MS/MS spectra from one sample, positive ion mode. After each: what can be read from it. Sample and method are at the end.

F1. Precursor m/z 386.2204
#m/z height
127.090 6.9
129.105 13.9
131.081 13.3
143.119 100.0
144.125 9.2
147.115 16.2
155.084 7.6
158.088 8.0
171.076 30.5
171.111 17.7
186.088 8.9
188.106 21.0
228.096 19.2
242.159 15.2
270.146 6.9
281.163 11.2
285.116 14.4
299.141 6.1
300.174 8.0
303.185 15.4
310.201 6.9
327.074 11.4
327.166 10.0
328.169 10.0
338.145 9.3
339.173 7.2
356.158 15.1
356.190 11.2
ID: Opipramol, OCCN1CCN(CCCN2c3ccccc3C=Cc3ccccc32)CC1; C23H29N3O, [M+Na]+. No standard was run. Retention 50 s.
Fragment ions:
143.119 C7H15N2O+ (*CN1CCN(CCO)CC1)
186.088 C10H13NNaO+
299.141 C20H20NaO+ (C3H9N3 lost)
328.169 C21H23NNaO+ (C2H6N2 lost)
Structure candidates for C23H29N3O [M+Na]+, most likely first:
1.00 Opipramol, OCCN1CCN(CCCN2c3ccccc3C=Cc3ccccc32)CC1
0.00 other

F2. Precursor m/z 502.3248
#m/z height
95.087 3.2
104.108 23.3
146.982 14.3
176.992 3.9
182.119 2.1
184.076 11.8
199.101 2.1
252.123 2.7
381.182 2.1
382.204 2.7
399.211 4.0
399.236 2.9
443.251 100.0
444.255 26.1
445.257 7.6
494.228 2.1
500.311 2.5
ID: C24H50NO6P, [M+Na]+: LPC O-16:1 or an isomer (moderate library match). The chain is known only by its carbons and double bonds. (ether lysophosphatidylcholine). Retention 350 s.
Fragment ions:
95.087 C7H11+
104.108 C5H14NO+
146.982 C2H5NaO4P+
443.251 C21H41NaO6P+ (C3H9N lost)

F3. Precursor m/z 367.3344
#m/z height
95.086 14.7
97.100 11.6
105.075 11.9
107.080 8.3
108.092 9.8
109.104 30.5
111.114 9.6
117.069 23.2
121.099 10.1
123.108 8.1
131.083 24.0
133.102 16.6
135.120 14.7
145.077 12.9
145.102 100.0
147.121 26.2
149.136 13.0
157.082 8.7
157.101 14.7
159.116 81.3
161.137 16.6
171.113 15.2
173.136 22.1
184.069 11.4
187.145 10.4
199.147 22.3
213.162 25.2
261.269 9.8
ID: Composition C27H43+; not identified further. Likely class: Steroids and steroid derivatives. Retention 469 s.
Fragment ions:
95.086 C7H11+
97.100 C7H13+
117.069 C9H9+
133.102 C10H13+
145.102 C11H13+
157.101 C12H13+
159.116 C12H15+
199.147 C15H19+
213.162 C16H21+
Structure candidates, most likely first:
0.06 Previtamin D3, CC1=C(C=CC2=CCCC3(C)C2CCC3C(C)CCCC(C)C)CC(O)CC1 as [M+H-H2O]+
0.04 CC(C)=CCCC(C)C1CCC2C3CC=C4C=CCCC4(C)C3CCC12C as [M+H]+
0.03 7alpha-Hydroxycholesterol, CC(C)CCCC(C)C1CCC2C3C(O)C=C4CC(O)CCC4(C)C3CCC12C as [M+H-2H2O]+
0.87 other

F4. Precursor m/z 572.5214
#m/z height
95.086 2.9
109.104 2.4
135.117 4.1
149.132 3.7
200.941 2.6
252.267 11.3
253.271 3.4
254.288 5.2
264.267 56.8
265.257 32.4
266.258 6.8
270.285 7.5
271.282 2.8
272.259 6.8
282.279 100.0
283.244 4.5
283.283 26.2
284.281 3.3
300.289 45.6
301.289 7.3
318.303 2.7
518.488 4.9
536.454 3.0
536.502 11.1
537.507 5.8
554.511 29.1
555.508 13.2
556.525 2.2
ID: C34H70NO5+; most likely C34H69NO5 as [M+H]+. No structure assigned. Retention 526 s.
Fragment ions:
135.117 C10H15+
252.267 C17H34N+
264.267 C18H34N+
272.259 C16H34NO2+
282.279 C18H36NO+
283.244 C21H31+
300.289 C18H38NO2+
536.502 C34H66NO3+ (2 H2O lost)
554.511 C34H68NO4+ (H2O lost)

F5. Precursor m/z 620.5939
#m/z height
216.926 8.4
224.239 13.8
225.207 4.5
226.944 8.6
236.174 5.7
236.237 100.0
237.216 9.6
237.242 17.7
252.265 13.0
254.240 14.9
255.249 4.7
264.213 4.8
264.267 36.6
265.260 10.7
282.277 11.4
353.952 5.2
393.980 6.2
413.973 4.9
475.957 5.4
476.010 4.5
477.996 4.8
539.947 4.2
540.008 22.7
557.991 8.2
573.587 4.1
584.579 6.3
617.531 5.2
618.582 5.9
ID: ceramide; Cer 40:2;O2; C40H77NO3; [M+H]+. Retention 639 s.
Fragment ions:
224.239 C15H30N+
236.237 C16H30N+
264.267 C18H34N+
282.277 C18H36NO+
584.579 C40H74NO+ (2 H2O lost)

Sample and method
Source given for the study: animalia
Instrument: maXis
Preparation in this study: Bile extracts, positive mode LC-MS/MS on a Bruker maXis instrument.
Material: bile
Method: positive mode LC-MS/MS, maXis
Title: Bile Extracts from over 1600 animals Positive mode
